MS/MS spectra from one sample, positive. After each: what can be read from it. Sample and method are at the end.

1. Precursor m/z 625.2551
strong (>30%): 201.0544 [C12H9O3+] 460.1750 [C27H26NO6+] 488.1698 [C28H26NO7+]
medium (5-30%): 121.0648 [C8H9O+] 282.0882 297.1117 [C18H17O4+] 323.0909 [C19H15O5+] 364.1170 [C21H18NO5+] 625.2528 [precursor]
weak (<5%): 164.0705 [C9H10NO2+] 265.0856 291.0650 340.1166
Annotation?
Likely formula C36H36N2O8 ([M+H]+, ion C36H37N2O8+). Confidence 0.96. Retention time: 9.2 min.
Ranked candidates for C36H36N2O8 [M+H]+: 11% Cannabisin D, COc1cc(C2c3cc(O)c(OC)cc3C=C(C(=O)NCCc3ccc(O)cc3)C2C(=O)NCCc2ccc(O)cc2)ccc1O; 5% COc1cc(C2c3cc(O)c(OC)cc3C(=CC(=O)NCCc3ccc(O)cc3)C2C(=O)NCCc2ccc(O)cc2)ccc1O; 3% Grossamide or its isomer, COc1cc(C2Oc3c(OC)cc(C=CC(=O)NCCc4ccc(O)cc4)cc3C2C(=O)NCCc2ccc(O)cc2)ccc1O; 3% COc1cc(C=C(C(=O)NCCc2ccc(O)cc2)C(=Cc2ccc(O)c(OC)c2)C(=O)NCCc2ccc(O)cc2)ccc1O; 78% none of these

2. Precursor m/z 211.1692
strong (>30%): 109.1013 [C8H13+] 135.1167 [C10H15+] 175.1479 [C13H19+] 193.1585 [C13H21O+]
medium (5-30%): 69.0705 [C5H9+] 81.0703 [C6H9+] 83.0496 [C5H7O+] 83.0860 [C6H11+] 95.0858 [C7H11+] 107.0858 [C8H11+] 109.0651 [C7H9O+] 119.0856 121.1012 [C9H13+] 123.0805 [C8H11O+] 123.1169 [C9H15+] 133.1011 [C10H13+] 137.0960 [C9H13O+] 149.1323 [C11H17+] 151.1116 [C10H15O+] 151.1480 [C11H19+] 211.1689 [precursor]
weak (<5%): 85.0652 93.0702 97.1014 99.0808 [C6H11O+] 105.0700 153.1271 [C10H17O+] 165.1639 [C12H21+]
Identity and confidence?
Composition C13H23O2+; not identified further. Confidence 1.00. Retention time: 9.2 min.

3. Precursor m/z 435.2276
strong (>30%): 188.0703 [C11H10NO2+] 248.1641 [C15H22NO2+] 435.2273 [precursor]
medium (5-30%): 146.0597 [C9H8NO+] 230.1537 [C15H20NO+]
weak (<5%): 96.0268 144.0810 163.9172 257.1576
Best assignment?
Composition C26H31N2O4+; not identified further. Confidence 0.98. Retention time: 9.5 min.

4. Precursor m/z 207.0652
strong (>30%): 147.0439 [C9H7O2+ coumaroyl acylium] 175.0388 [C10H7O3+] 207.0650 [precursor]
medium (5-30%): 115.9641 119.0492 [C8H7O+]
weak (<5%): 55.0547 91.0544 [C7H7+ benzyl/tropylium] 133.9748 147.1167 156.9907 157.0394 171.1171 179.0703 [C10H11O3+] 184.0016 189.1266 192.0413
Which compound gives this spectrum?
Neutral formula C11H12O5 ([M+H-H2O]+); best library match Sinapic acid, SMILES C(=CC(=O)O)c1cc(OC)c(O)c(OC)c1. Retention time: 9.2 min.

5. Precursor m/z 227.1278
strong (>30%): 163.1115 [C11H15O+] 227.1275 [precursor]
medium (5-30%): 95.0859 [C7H11+] 135.1167 [C10H15+] 145.1010 [C11H13+] 181.1221 [C11H17O2+]
weak (<5%): 55.0548 67.0547 69.0704 79.0548 81.0703 [C6H9+] 83.0860 [C6H11+] 93.0703 [C7H9+] 97.0286 97.0649 99.0443 100.1124 107.0492 107.0857 [C8H11+] 114.0914 119.0859 [C9H11+] 121.0648 121.1013 [C9H13+] 125.0600 139.0751 173.0961 209.1171 [C12H17O3+] 209.1653
Identity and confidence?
Likely formula C12H18O4 ([M+H]+, ion C12H19O4+). Confidence 0.90. Retention time: 9.4 min.

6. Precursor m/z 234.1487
strong (>30%): 97.0651 [C6H9O+] 121.0648 [C8H9O+] 234.1484 [precursor]
medium (5-30%): 55.0185 [C3H3O+] 138.0912 [C8H12NO+]
weak (<5%): 69.0703 114.0913
Best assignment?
Composition C14H20NO2+; not identified further. Confidence 1.00. Retention time: 9.7 min.

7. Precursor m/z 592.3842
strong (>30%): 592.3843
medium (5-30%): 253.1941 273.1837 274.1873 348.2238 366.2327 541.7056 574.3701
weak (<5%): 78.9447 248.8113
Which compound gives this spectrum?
Not annotated. Retention time: 9.0 min.

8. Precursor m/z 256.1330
strong (>30%): 105.0337 [C7H5O+] 117.0699 [C9H9+] 134.0964 [C9H12N+] 256.1328 [precursor]
medium (5-30%): 91.0545 [C7H7+] 238.1223 [C16H16NO+] 239.1065 [C16H15O2+]
weak (<5%): 56.0501 68.9580 68.9612 89.0601 122.0600 133.0859 238.1455 238.1802 239.1486
Identity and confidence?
Likely formula C16H17NO2 ([M+H]+, ion C16H18NO2+). Confidence 1.00. Retention time: 9.7 min.
Ranked candidates for C16H17NO2 [M+H]+: 42% N-Benzoyl-L-phenylalaninol, O=C(NC(CO)Cc1ccccc1)c1ccccc1; 58% none of these

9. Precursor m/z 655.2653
strong (>30%): 231.0647 [C13H11O4+] 321.0753 [C19H13O5+] 353.1017 [C20H17O6+] 490.1855 [C28H28NO7+] 518.1811 [C29H28NO8+] 655.2636 [precursor]
medium (5-30%): 121.0648 [C8H9O+] 180.0874 201.0545 [C12H9O3+] 267.1007 [C17H15O3+] 295.0960 [C18H15O4+] 323.0913 [C19H15O5+] 327.1225 [C19H19O5+] 394.1292 [C22H20NO6+] 488.1698
weak (<5%): 120.9194 164.0709 [C9H10NO2+] 235.0756 [C16H11O2+] 244.8634 263.0691 293.0791 312.0996 414.3358 457.4344 460.1771 622.0772
What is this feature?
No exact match. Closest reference: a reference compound, COc1cc(C2c3c(cc(OC)c(O)c3OC)C=C(C(=O)NCCc3ccc(O)cc3)C2C(=O)NCCc2ccc(O)cc2)cc(OC)c1O ([M+H]+ 685.2756), shifted by -30.0106 (-CH2O). Ion C37H39N2O9+, neutral C37H38N2O9. Treat the relationship as a lead only. Retention time: 9.3 min.

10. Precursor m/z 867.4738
strong (>30%): 867.4730 [precursor]
medium (5-30%): 71.0498 [C4H7O+] 85.0287 [C4H5O2+] 96.9954 129.0544 [C6H9O3+] 147.0652 [C6H11O4+] 181.1221 [C11H17O2+] 213.1632 [C16H21+] 395.2943 [C27H39O2+] 413.3054 [C27H41O3+]
weak (<5%): 75.0448 [C3H7O2+] 81.0703 [C6H9+] 105.0704 [C8H9+] 106.8901 111.0443 [C6H7O2+] 125.0965 [C8H13O+] 128.9327 138.0567 145.1013 [C11H13+] 149.0965 [C10H13O+] 223.2321 251.1806 271.7209 377.2842 [C27H37O+] 623.2466 849.4568
Best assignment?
Composition C45H71O16+; not identified further. Confidence 0.93. Retention time: 9.5 min.

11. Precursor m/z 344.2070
strong (>30%): 72.0813 [C4H10N+] 181.1220 [C11H17O2+] 191.1066 227.1275 [C12H19O4+] 298.2010 [C16H28NO4+] 326.1958 [C17H28NO5+] 327.2015
medium (5-30%): 89.0600 [C4H9O2+] 109.1013 [C8H13+] 111.0446 [C6H7O2+] 118.0865 [C5H12NO2+] 133.0854 [C6H13O3+] 163.1115 [C11H15O+] 209.1166 [C12H17O3+] 280.1901 [C16H26NO3+] 344.2054 [precursor]
weak (<5%): 55.0547 66.0616 67.0546 71.0752 74.8816 138.1723 153.1271 [C10H17O+] 173.0961 [C12H13O+] 177.1125 233.1719 246.0325
Which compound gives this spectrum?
Likely formula C17H29NO6 ([M+H]+, ion C17H30NO6+). Confidence 0.99. Retention time: 9.2 min.
Ranked candidates for C17H29NO6 [M+H]+: 7% CC(C)C(NC(=O)CCC(=O)CCCCCCCC(=O)O)C(=O)O (in silico); 3% CC(C)C(NC(=O)CCCCCCCC(=O)CCC(=O)O)C(=O)O (in silico); 90% none of these

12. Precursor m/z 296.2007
strong (>30%): 296.2004 [precursor]
medium (5-30%): 121.0648 [C8H9O+] 176.1431 [C12H18N+]
weak (<5%): 181.1218 184.0191
Annotation?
Composition C20H26NO+; not identified further. Confidence 0.99. Retention time: 9.6 min.

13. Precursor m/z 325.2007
strong (>30%): 325.2004 [precursor]
medium (5-30%): 121.0648 [C8H9O+] 125.0959 [C8H13O+] 137.0960 [C9H13O+] 139.0751 [C8H11O2+] 189.1117 [C9H17O4+] 189.1274 [C13H17O+] 217.1224 235.1325 [C14H19O3+] 289.1785 307.1891
weak (<5%): 57.0341 [C3H5O+] 67.0547 [C5H7+] 81.0340 [C5H5O+] 83.0495 [C5H7O+] 93.0704 [C7H9+] 97.1015 [C7H13+] 107.0857 [C8H11+] 109.0650 [C7H9O+] 109.1013 [C8H13+] 113.0596 [C6H9O2+] 153.0907 [C9H13O2+] 157.0855 [C8H13O3+] 163.0383 [C9H7O3+] 233.1532 [C15H21O2+] 251.1637 [C15H23O3+] 253.1421 271.1682
What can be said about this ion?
Composition C18H29O5+; not identified further. Confidence 1.00. Retention time: 9.6 min.

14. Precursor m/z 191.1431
strong (>30%): 109.1013 [C8H13+] 135.0804 [C9H11O+] 173.1325 [C13H17+] 191.1428 [precursor]
medium (5-30%): 71.0496 [C4H7O+] 105.9632 107.0856 [C8H11+] 108.9043 109.0649 [C7H9O+] 121.1011 [C9H13+] 123.0803 [C8H11O+] 131.0856 [C10H11+] 133.1012 [C10H13+] 139.9816 147.1164 [C11H15+] 149.0963 [C10H13O+] 149.1322 [C11H17+] 149.9304 167.9631 167.9769
weak (<5%): 81.0699 [C6H9+] 85.0653 [C5H9O+] 95.0857 [C7H11+] 105.0696 [C8H9+] 121.0648 [C8H9O+] 145.1008 [C11H13+] 149.9527 167.9411
Best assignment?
Composition C13H19O+; not identified further. Confidence 1.00. Retention time: 9.3 min.

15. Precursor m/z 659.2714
strong (>30%): 285.1228 [C16H17N2O3+] 303.1333 [C16H19N2O4+]
medium (5-30%): 204.0652 [C11H10NO3+] 243.1117 301.1171 627.2444 [C34H35N4O8+] 659.2682 [precursor]
weak (<5%): 136.0754 138.0911 166.0863 [C9H12NO2+] 188.0343 255.1119 269.1275 [C16H17N2O2+] 287.1389 [C16H19N2O3+] 313.1176 325.1176 [C18H17N2O4+] 331.1289 [C17H19N2O5+] 341.1124 357.1444 [C19H21N2O5+] 373.1388 462.1651 474.1657 494.1929 506.1896 524.2034 567.2223 583.2522 599.2496
Which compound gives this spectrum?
Likely formula C35H38N4O9 ([M+H]+, ion C35H39N4O9+). Confidence 0.90. Retention time: 9.5 min.
Ranked candidates for C35H38N4O9 [M+H]+: 20% COC(=O)C1C(=O)c2c([nH]c(Cc3[nH]c(C=O)c(C)c3CCO)c2C)C1c1[nH]c(C=C2NC(=O)C(C3CO3)=C2C)c(C)c1CCC(=O)O (in silico); 80% none of these

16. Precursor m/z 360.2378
strong (>30%): 157.0858 [C8H13O3+] 325.2003 [C18H29O5+] 343.2115 [C18H31O6+]
medium (5-30%): 95.0493 [C6H7O+] 121.0646 [C8H9O+] 137.0958 [C9H13O+] 139.0750 [C8H11O2+] 185.1174 [C10H17O3+] 189.1114 [C9H17O4+] 237.1483 289.1801 [C18H25O3+] 307.1884
weak (<5%): 71.0494 108.0263 113.0594 [C6H9O2+] 125.0961 [C8H13O+] 143.1061 235.1319 351.7873
What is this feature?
Composition C18H34NO6+; not identified further. Confidence 1.00. Retention time: 9.6 min.

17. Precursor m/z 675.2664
strong (>30%): 472.1494 [C26H22N3O6+] 492.1764 [C26H26N3O7+] 657.2544 [C35H37N4O9+] 675.2643 [precursor]
medium (5-30%): 138.0913 [C8H12NO+] 166.0862 [C9H12NO2+] 428.1589 442.1791 454.1389 [C26H20N3O5+] 460.1943 474.1657 [C26H24N3O6+] 504.1750 [C27H26N3O7+] 607.2152 625.2275 [C34H33N4O8+] 639.2435 [C35H35N4O8+]
weak (<5%): 97.0023 108.0811 110.0966 122.0602 [C7H8NO+] 136.0757 309.1229 [C18H17N2O3+] 400.1653 444.1523 486.1656 [C27H24N3O6+] 522.1846 611.2490 [C34H35N4O7+] 629.2540 643.2363
Annotation?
Likely formula C35H38N4O10 ([M+H]+, ion C35H39N4O10+). Confidence 0.99. Retention time: 9.1 min.

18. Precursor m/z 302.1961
strong (>30%): 72.0814 86.0968 [C5H12N+] 238.1797 [C14H24NO2+] 256.1902 [C14H26NO3+] 284.1851 [C15H26NO4+]
medium (5-30%): 67.9299 118.0864 132.1018 [C6H14NO2+] 189.1120 302.1948 [precursor]
weak (<5%): 57.8971 97.0023 97.1012 125.0957 [C8H13O+] 139.1114 170.1171 [C9H16NO2+] 238.1572
Which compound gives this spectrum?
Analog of 3-hydroxypentanoyl leucine (CCC(O)CC(=O)NC(CC(C)C)C(=O)O); mass difference +70.0419, +C4H6O. Ion C15H28NO5+, neutral C15H27NO5. The scaffold is a hypothesis. Retention time: 9.3 min.

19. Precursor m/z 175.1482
strong (>30%): 175.1480 [precursor]
medium (5-30%): 105.0698 [C8H9+] 119.0857 [C9H11+] 133.1011 [C10H13+]
weak (<5%): 69.0703 [C5H9+] 81.0705 [C6H9+] 83.0857 91.0546 [C7H7+] 93.0701 95.0857 [C7H11+] 107.0856 [C8H11+] 119.0491 121.1011 147.0439 147.1064 147.1165 [C11H15+] 151.9381 157.1012
What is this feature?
Composition C13H19+; not identified further. Confidence 1.00. Retention time: 9.3 min.

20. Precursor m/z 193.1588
strong (>30%): 109.1013 [C8H13+] 135.1167 [C10H15+] 175.1480 [C13H19+] 193.1586 [precursor]
medium (5-30%): 69.0704 [C5H9+] 83.0496 [C5H7O+] 95.0859 [C7H11+] 107.0857 [C8H11+] 119.0856 [C9H11+] 121.1013 [C9H13+] 123.0805 [C8H11O+] 133.1011 [C10H13+] 137.0960 [C9H13O+] 149.1324 [C11H17+] 151.1480 [C11H19+]
weak (<5%): 69.0340 81.0703 [C6H9+] 83.0860 [C6H11+] 85.0653 93.0702 105.0700 [C8H9+] 109.0650 [C7H9O+] 111.0806 [C7H11O+] 123.1168 [C9H15+] 147.1167 151.1117 [C10H15O+] 161.0592 165.1639 [C12H21+]
Annotation?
Composition C13H21O+; not identified further. Confidence 1.00. Retention time: 9.2 min.

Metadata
Species: Solanum
Mass spectrometer: Q Exactive Plus
Preparation in this study: Herbarium plant material extracted; LC-MS/MS on Q Exactive Plus in positive mode.
Run details: method: positive mode, Q Exactive Plus; material: herbarium plant specimen
Data set: RFA Herbarium Solanum samples 2018
Accession: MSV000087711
